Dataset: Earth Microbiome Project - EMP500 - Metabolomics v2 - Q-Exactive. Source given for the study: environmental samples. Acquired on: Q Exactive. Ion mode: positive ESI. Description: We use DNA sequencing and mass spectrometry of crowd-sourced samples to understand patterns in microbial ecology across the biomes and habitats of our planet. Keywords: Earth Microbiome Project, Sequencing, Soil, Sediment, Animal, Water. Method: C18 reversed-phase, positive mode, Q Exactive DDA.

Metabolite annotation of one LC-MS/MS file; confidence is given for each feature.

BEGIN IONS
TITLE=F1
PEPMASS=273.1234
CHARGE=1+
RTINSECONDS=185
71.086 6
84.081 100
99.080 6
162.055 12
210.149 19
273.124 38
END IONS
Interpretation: Tentative composition C15H17N2O3+. Estimated probability 0.64.
Peak formulas, by exact mass: 273.124 C15H17N2O3+ precursor; 162.055 C9H8NO2+; 99.080 C6H11O+; 84.081 C5H10N+; 71.086 C5H11+
Candidates for C15H16N2O3 [M+H]+, with the chance of each: N-(2-oxochromen-6-yl)piperidine-2-carboxamide, O=C(Nc1ccc2oc(=O)ccc2c1)C1CCCCN1 0.07; 1-oxo-2-[(3S)-2-oxoazepan-3-yl]-3H-isoindole-4-carbaldehyde, O=Cc1cccc2c1CN(C1CCCCNC1=O)C2=O 0.04; 4-methyl-2-[(3S)-2-oxoazepan-3-yl]isoindole-1,3-dione, Cc1cccc2c1C(=O)N(C1CCCCNC1=O)C2=O 0.03; other 0.86

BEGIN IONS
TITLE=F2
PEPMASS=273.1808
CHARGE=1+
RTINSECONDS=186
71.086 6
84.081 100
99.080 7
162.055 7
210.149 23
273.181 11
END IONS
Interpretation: Likely formula C13H24N2O4 ([M+H]+, ion C13H25N2O4+). Class: Carboxylic acids and derivatives. Estimated probability 0.96.
Peak formulas, by exact mass: 273.181 C13H25N2O4+ precursor; 210.149 C12H20NO2+ (CH5NO2 lost); 99.080 C6H11O+; 84.081 C5H10N+; 71.086 C5H11+
Candidates for C13H24N2O4 [M+H]+, with the chance of each: CCCCCC(=O)C(=O)NC(CCCCN)C(=O)O (in silico) 0.15; other 0.85

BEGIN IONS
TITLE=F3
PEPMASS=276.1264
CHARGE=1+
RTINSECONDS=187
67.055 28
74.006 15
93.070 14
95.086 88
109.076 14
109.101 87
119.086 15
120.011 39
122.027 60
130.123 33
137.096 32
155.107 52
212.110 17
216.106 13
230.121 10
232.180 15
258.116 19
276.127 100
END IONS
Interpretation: The ion is C12H22NO4S+. Class: Carboxylic acids and derivatives. Estimated probability 0.99.
Peak formulas, by exact mass: 276.127 C12H22NO4S+ precursor; 258.116 C12H20NO3S+ (H2O lost); 230.121 C11H20NO2S+ (CH2O2 lost); 216.106 C10H18NO2S+ (C2H4O2 lost); 212.110 C11H18NOS+ (CH2O2 + H2O lost); 155.107 C9H15O2+; 137.096 C9H13O+; 130.123 C7H16NO+; 122.027 C3H8NO2S+; 120.011 C3H6NO2S+; 119.086 C9H11+; 109.101 C8H13+; 95.086 C7H11+; 93.070 C7H9+; 74.006 C2H4NS+; 67.055 C5H7+

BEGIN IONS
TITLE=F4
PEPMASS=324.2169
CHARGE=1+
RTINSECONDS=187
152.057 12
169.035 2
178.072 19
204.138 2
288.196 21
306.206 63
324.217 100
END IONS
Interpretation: Likely formula C18H29NO4 ([M+H]+, ion C18H30NO4+). Estimated probability 0.95.
Peak formulas, by exact mass: 324.217 C18H30NO4+ precursor; 306.206 C18H28NO3+ (H2O lost); 288.196 C18H26NO2+ (2 H2O lost)

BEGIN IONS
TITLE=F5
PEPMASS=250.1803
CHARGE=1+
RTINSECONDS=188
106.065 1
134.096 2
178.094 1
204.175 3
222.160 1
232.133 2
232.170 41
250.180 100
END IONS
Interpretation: Likely formula C15H23NO2 ([M+H]+, ion C15H24NO2+). Estimated probability 0.74.
Peak formulas, by exact mass: 250.180 C15H24NO2+ precursor; 232.170 C15H22NO+ (H2O lost); 204.175 C14H22N+ (CH2O2 lost)

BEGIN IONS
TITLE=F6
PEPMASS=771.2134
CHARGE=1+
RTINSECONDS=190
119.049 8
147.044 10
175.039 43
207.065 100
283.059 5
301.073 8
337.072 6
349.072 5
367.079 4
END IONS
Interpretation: The ion is C37H39O18+. Class: Flavonoids. Estimated probability 0.99.
Peak formulas, by exact mass: 337.072 C19H13O6+; 283.059 C16H11O5+; 207.065 C11H11O4+; 175.039 C10H7O3+; 147.044 C9H7O2+; 119.049 C8H7O+

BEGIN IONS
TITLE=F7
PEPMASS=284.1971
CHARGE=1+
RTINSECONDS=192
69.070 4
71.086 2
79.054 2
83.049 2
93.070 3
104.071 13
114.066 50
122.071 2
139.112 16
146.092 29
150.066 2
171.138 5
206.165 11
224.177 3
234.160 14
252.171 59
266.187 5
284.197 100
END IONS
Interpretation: Likely formula C14H25N3O3 ([M+H]+, ion C14H26N3O3+). Estimated probability 0.94.
Peak formulas, by exact mass: 284.197 C14H26N3O3+ precursor; 266.187 C14H24N3O2+ (H2O lost); 252.171 C13H22N3O2+ (CH4O lost); 234.160 C13H20N3O+ (CH6O2 lost); 206.165 C12H20N3+ (C2H6O3 lost); 171.138 C10H19O2+; 150.066 C7H8N3O+; 146.092 C5H12N3O2+; 139.112 C9H15O+; 114.066 C4H8N3O+; 104.071 C4H10NO2+; 93.070 C7H9+; 69.070 C5H9+

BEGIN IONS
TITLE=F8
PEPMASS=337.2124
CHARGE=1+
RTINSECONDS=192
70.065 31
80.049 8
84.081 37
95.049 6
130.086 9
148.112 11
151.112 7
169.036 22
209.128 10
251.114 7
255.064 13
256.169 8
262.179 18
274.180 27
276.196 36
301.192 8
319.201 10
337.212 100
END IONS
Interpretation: Tentative composition C18H29N2O4+. Estimated probability 0.80.
Peak formulas, by exact mass: 337.212 C18H29N2O4+ precursor; 319.201 C18H27N2O3+ (H2O lost); 276.196 C17H26NO2+ (CH3NO2 lost); 274.180 C17H24NO2+ (CH5NO2 lost); 262.179 C16H24NO2+ (C2H5NO2 lost); 256.169 C17H22NO+ (CH7NO3 lost); 251.114 C13H17NO4+•; 209.128 C11H17N2O2+; 169.036 C7H7NO4+•; 151.112 C10H15O+; 148.112 C10H14N+; 130.086 C6H12NO2+; 95.049 C6H7O+; 84.081 C5H10N+; 80.049 C5H6N+; 70.065 C4H8N+

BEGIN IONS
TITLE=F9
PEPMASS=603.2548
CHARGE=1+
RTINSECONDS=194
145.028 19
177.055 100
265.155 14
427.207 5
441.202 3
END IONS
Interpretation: Likely formula C30H38N2O11 ([M+H]+, ion C30H39N2O11+). Estimated probability 0.99.
Peak formulas, by exact mass: 427.207 C20H31N2O8+; 265.155 C14H21N2O3+; 177.055 C10H9O3+; 145.028 C9H5O2+
Candidates for C30H38N2O11 [M+H]+, with the chance of each: COc1cc(C=CC(=O)NCCCCNC(=O)C=Cc2ccc(OC3OC(CO)C(O)C(O)C3O)c(OC)c2)ccc1O (in silico) 0.16; other 0.84

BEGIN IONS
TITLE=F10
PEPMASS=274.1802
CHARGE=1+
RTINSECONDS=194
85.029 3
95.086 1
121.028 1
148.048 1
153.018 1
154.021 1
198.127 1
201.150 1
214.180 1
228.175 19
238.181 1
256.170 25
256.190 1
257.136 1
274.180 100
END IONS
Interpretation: The ion is C17H24NO2+. Estimated probability 0.99.
Peak formulas, by exact mass: 274.180 C17H24NO2+ precursor; 256.170 C17H22NO+ (H2O lost); 228.175 C16H22N+ (CH2O2 lost); 85.029 C4H5O2+

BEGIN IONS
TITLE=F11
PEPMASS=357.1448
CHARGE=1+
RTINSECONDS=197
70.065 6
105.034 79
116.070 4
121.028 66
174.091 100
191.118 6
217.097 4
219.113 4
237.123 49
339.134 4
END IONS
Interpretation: Likely formula C19H20N2O5 ([M+H]+, ion C19H21N2O5+). Class: Benzene and substituted derivatives. Estimated probability 0.99.
Peak formulas, by exact mass: 237.123 C12H17N2O3+; 191.118 C11H15N2O+; 174.091 C11H12NO+; 121.028 C7H5O2+; 105.034 C7H5O+; 70.065 C4H8N+
Candidates for C19H20N2O5 [M+H]+, with the chance of each: O=C(NCCCC(NC(=O)c1ccc(O)cc1)C(=O)O)c1ccccc1 (in silico) 0.07; O=C(NCCCC(NC(=O)c1ccccc1)C(=O)O)c1ccc(O)cc1 (in silico) 0.05; O=C(NCCCC(NC(=O)c1ccccc1O)C(=O)O)c1ccccc1 (in silico) 0.04; other 0.84

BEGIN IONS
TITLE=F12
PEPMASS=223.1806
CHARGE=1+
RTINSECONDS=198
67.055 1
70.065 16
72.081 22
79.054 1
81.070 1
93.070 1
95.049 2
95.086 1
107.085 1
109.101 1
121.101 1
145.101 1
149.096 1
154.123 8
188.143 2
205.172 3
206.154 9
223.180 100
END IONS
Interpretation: Likely formula C13H22N2O ([M+H]+, ion C13H23N2O+). Estimated probability 0.86.
Peak formulas, by exact mass: 223.180 C13H23N2O+ precursor; 206.154 C13H20NO+ (NH3 lost); 188.143 C13H18N+ (H2O + NH3 lost); 154.123 C9H16NO+ (C4H7N lost); 149.096 C10H13O+ (C3H10N2 lost); 145.101 C11H13+ (C2H10N2O lost); 109.101 C8H13+; 107.085 C8H11+; 95.086 C7H11+; 95.049 C6H7O+; 93.070 C7H9+; 81.070 C6H9+; 79.054 C6H7+; 72.081 C4H10N+; 70.065 C4H8N+; 67.055 C5H7+

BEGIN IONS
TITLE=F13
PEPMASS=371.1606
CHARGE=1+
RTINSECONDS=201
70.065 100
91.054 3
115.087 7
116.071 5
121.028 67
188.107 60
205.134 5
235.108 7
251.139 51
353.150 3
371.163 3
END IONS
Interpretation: Likely formula C20H22N2O5 ([M+H]+, ion C20H23N2O5+). Estimated probability 0.99.
Peak formulas, by exact mass: 371.163 C20H23N2O5+ precursor; 251.139 C13H19N2O3+; 235.108 C12H15N2O3+; 205.134 C12H17N2O+; 188.107 C12H14NO+; 121.028 C7H5O2+; 116.071 C5H10NO2+; 115.087 C5H11N2O+; 70.065 C4H8N+

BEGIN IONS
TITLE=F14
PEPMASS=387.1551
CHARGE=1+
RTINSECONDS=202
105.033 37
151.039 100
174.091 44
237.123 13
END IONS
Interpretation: Likely formula C20H22N2O6 ([M+H]+, ion C20H23N2O6+). Estimated probability 1.00.
Peak formulas, by exact mass: 237.123 C12H17N2O3+; 174.091 C11H12NO+; 151.039 C8H7O3+; 105.033 C7H5O+

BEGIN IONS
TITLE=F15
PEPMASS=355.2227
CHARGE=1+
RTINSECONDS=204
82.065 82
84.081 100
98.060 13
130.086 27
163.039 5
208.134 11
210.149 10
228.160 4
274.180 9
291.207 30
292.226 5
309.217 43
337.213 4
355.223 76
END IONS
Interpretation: Tentative composition C18H31N2O5+. Another ion of the same compound would help confirm this. Estimated probability 0.58.
Peak formulas, by exact mass: 355.223 C18H31N2O5+ precursor; 309.217 C17H29N2O3+ (CH2O2 lost); 291.207 C17H27N2O2+ (CH2O2 + H2O lost); 274.180 C17H24NO2+ (CH7NO3 lost); 228.160 C12H22NO3+; 210.149 C12H20NO2+; 208.134 C12H18NO2+; 163.039 C9H7O3+; 130.086 C6H12NO2+; 98.060 C5H8NO+; 84.081 C5H10N+; 82.065 C5H8N+

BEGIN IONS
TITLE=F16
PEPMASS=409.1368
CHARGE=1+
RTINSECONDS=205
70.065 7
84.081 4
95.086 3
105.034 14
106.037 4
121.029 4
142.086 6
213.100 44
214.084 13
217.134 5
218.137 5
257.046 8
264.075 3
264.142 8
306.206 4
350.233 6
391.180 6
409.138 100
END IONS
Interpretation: Likely formula C20H22N2O6 ([M+Na]+, ion C20H22N2NaO6+). Another ion of the same compound would help confirm this. Estimated probability 0.93.
Peak formulas, by exact mass: 409.138 C20H22N2NaO6+ precursor; 217.134 C13H17N2O+; 214.084 C11H13NNaO2+; 213.100 C11H14N2NaO+; 142.086 C7H12NO2+; 121.029 C7H5O2+; 105.034 C7H5O+; 95.086 C7H11+; 84.081 C5H10N+; 70.065 C4H8N+

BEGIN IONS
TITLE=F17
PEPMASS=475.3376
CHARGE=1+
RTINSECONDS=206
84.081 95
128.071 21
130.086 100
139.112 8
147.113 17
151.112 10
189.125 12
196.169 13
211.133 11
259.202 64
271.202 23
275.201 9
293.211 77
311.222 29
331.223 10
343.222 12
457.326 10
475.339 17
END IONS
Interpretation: Tentative composition C24H47N2O7+. Estimated probability 0.59.
Peak formulas, by exact mass: 475.339 C24H47N2O7+ precursor; 457.326 C24H45N2O6+ (H2O lost); 343.222 C17H31N2O5+; 331.223 C16H31N2O5+; 311.222 C18H31O4+; 271.202 C14H27N2O3+; 259.202 C13H27N2O3+; 211.133 C12H19O3+; 196.169 C12H22NO+; 151.112 C10H15O+; 147.113 C6H15N2O2+; 139.112 C9H15O+; 130.086 C6H12NO2+; 128.071 C6H10NO2+; 84.081 C5H10N+

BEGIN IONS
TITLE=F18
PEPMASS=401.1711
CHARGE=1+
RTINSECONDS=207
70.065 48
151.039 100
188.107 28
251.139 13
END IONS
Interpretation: Likely formula C21H24N2O6 ([M+H]+, ion C21H25N2O6+). Estimated probability 0.99.
Peak formulas, by exact mass: 251.139 C13H19N2O3+; 188.107 C12H14NO+; 151.039 C8H7O3+; 70.065 C4H8N+

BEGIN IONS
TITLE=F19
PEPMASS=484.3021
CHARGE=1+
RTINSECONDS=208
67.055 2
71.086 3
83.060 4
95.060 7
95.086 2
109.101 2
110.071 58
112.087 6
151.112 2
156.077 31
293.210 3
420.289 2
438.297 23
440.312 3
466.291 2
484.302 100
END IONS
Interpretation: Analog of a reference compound (CCCCCCCCCCCC(=O)NC(Cc1c[nH]cn1)C(=O)O); mass difference +146.0579, +C6H10O4. Ion C24H42N3O7+, neutral C24H41N3O7. The formula is firmer than the structure.
Peak formulas, by exact mass: 484.302 C24H42N3O7+ precursor; 466.291 C24H40N3O6+ (H2O lost); 438.297 C23H40N3O5+ (CH2O2 lost); 156.077 C6H10N3O2+; 112.087 C5H10N3+; 110.071 C5H8N3+; 109.101 C8H13+; 95.086 C7H11+; 95.060 C5H7N2+; 83.060 C4H7N2+; 71.086 C5H11+; 67.055 C5H7+

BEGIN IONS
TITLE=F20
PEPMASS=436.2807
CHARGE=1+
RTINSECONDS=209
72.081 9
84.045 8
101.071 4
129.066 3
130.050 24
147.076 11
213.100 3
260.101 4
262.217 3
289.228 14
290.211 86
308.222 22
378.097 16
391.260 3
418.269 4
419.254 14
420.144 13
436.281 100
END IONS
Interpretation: Tentative composition C23H38N3O5+. Class: Carboxylic acids and derivatives. Estimated probability 0.59.
Peak formulas, by exact mass: 436.281 C23H38N3O5+ precursor; 419.254 C23H35N2O5+ (NH3 lost); 418.269 C23H36N3O4+ (H2O lost); 308.222 C18H30NO3+; 290.211 C18H28NO2+; 289.228 C18H29N2O+; 147.076 C5H11N2O3+; 130.050 C5H8NO3+; 101.071 C4H9N2O+; 84.045 C4H6NO+; 72.081 C4H10N+
Candidates for C23H37N3O5 [M+H]+, with the chance of each: NC(=O)CCC(NC(=O)CC1(CN2CC3(CCCCC3)CC2=O)CCCCC1)C(=O)O (in silico) 0.12; other 0.88

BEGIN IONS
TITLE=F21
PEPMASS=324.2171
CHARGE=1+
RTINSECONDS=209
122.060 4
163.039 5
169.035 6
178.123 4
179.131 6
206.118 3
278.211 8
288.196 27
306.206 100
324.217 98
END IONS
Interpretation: Likely formula C18H29NO4 ([M+H]+, ion C18H30NO4+). Estimated probability 0.97.
Peak formulas, by exact mass: 324.217 C18H30NO4+ precursor; 306.206 C18H28NO3+ (H2O lost); 288.196 C18H26NO2+ (2 H2O lost); 278.211 C17H28NO2+ (CH2O2 lost); 163.039 C9H7O3+

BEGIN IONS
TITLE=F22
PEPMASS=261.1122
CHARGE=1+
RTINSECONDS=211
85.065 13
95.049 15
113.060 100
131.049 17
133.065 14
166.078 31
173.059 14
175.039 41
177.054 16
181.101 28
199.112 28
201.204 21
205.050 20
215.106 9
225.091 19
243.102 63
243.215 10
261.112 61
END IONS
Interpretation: The ion is C15H17O4+. Estimated probability 1.00.
Peak formulas, by exact mass: 261.112 C15H17O4+ precursor; 243.102 C15H15O3+ (H2O lost); 225.091 C15H13O2+ (2 H2O lost); 215.106 C14H15O2+ (CH2O2 lost); 205.050 C11H9O4+ (C4H8 lost); 199.112 C14H15O+ (CH2O3 lost); 181.101 C14H13+ (CH4O4 lost); 177.054 C10H9O3+ (C5H8O lost); 175.039 C10H7O3+ (C5H10O lost); 173.059 C11H9O2+ (C4H8O2 lost); 166.078 C13H10+•; 133.065 C9H9O+; 131.049 C9H7O+; 113.060 C6H9O2+; 95.049 C6H7O+; 85.065 C5H9O+

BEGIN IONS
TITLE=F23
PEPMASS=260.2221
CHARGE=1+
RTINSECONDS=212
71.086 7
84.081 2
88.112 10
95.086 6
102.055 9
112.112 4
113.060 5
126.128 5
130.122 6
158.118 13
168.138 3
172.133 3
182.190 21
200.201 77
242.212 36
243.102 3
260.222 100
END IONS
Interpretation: Likely formula C14H29NO3 ([M+H]+, ion C14H30NO3+). Estimated probability 0.97.
Peak formulas, by exact mass: 260.222 C14H30NO3+ precursor; 242.212 C14H28NO2+ (H2O lost); 200.201 C12H26NO+ (C2H4O2 lost); 182.190 C12H24N+ (C2H6O3 lost); 158.118 C8H16NO2+; 130.122 C7H16NO+; 126.128 C8H16N+; 113.060 C6H9O2+; 112.112 C7H14N+; 102.055 C4H8NO2+; 95.086 C7H11+; 88.112 C5H14N+; 71.086 C5H11+

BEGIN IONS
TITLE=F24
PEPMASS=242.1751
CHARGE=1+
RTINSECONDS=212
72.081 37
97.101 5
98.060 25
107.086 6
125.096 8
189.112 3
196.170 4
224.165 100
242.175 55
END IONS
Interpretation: Likely formula C13H23NO3 ([M+H]+, ion C13H24NO3+). Estimated probability 0.97.
Peak formulas, by exact mass: 242.175 C13H24NO3+ precursor; 224.165 C13H22NO2+ (H2O lost); 125.096 C8H13O+; 107.086 C8H11+; 98.060 C5H8NO+; 97.101 C7H13+; 72.081 C4H10N+
Candidates for C13H23NO3 [M+H]+, with the chance of each: O=C(O)CCCCCCCC(=O)N1CCCC1 (in silico) 0.20; other 0.80

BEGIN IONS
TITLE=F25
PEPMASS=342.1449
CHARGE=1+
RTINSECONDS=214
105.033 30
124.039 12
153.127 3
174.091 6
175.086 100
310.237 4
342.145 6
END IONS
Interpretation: Tentative composition C18H20N3O4+. Estimated probability 0.66.
Peak formulas, by exact mass: 342.145 C18H20N3O4+ precursor; 175.086 C10H11N2O+; 174.091 C11H12NO+; 124.039 C6H6NO2+; 105.033 C7H5O+

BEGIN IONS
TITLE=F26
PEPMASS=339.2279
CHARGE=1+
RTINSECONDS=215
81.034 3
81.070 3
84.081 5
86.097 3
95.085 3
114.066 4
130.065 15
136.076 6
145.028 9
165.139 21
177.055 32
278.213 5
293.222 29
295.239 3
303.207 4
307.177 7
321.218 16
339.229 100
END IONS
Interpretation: The ion is C18H31N2O4+. Estimated probability 0.95.
Peak formulas, by exact mass: 339.229 C18H31N2O4+ precursor; 321.218 C18H29N2O3+ (H2O lost); 307.177 C17H25NO4+•; 303.207 C18H27N2O2+ (2 H2O lost); 295.239 C17H31N2O2+ (CO2 lost); 293.222 C17H29N2O2+ (CH2O2 lost); 177.055 C10H9O3+; 165.139 C10H17N2+; 145.028 C9H5O2+; 136.076 C8H10NO+; 130.065 C9H8N+; 95.085 C7H11+; 86.097 C5H12N+; 84.081 C5H10N+; 81.070 C6H9+; 81.034 C5H5O+

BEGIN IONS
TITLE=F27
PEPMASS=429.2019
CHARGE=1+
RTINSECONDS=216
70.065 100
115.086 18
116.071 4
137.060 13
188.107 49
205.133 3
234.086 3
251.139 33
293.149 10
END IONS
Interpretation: The ion is C23H29N2O6+. Another ion of the same compound would help confirm this. Estimated probability 0.93.
Peak formulas, by exact mass: 293.149 C15H21N2O4+; 251.139 C13H19N2O3+; 188.107 C12H14NO+; 137.060 C8H9O2+; 116.071 C5H10NO2+; 115.086 C5H11N2O+; 70.065 C4H8N+

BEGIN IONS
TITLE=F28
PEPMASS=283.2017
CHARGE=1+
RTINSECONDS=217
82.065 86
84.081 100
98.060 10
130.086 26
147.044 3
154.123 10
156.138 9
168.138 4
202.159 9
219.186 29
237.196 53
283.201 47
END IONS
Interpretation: The ion is C15H27N2O3+. Class: Carboxylic acids and derivatives. Estimated probability 0.96.
Peak formulas, by exact mass: 283.201 C15H27N2O3+ precursor; 237.196 C14H25N2O+ (CH2O2 lost); 219.186 C14H23N2+ (CH2O2 + H2O lost); 202.159 C14H20N+ (CH7NO3 lost); 156.138 C9H18NO+; 154.123 C9H16NO+; 130.086 C6H12NO2+; 98.060 C5H8NO+; 84.081 C5H10N+; 82.065 C5H8N+

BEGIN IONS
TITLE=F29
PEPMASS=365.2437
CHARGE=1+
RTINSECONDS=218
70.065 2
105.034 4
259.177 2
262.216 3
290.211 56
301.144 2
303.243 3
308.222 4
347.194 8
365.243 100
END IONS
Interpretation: Likely formula C20H32N2O4 ([M+H]+, ion C20H33N2O4+). Class: Carboxylic acids and derivatives. Estimated probability 0.72.
Peak formulas, by exact mass: 365.243 C20H33N2O4+ precursor; 308.222 C18H30NO3+ (C2H3NO lost); 303.243 C19H31N2O+ (CH2O3 lost); 290.211 C18H28NO2+ (C2H5NO2 lost); 262.216 C17H28NO+; 105.034 C7H5O+; 70.065 C4H8N+
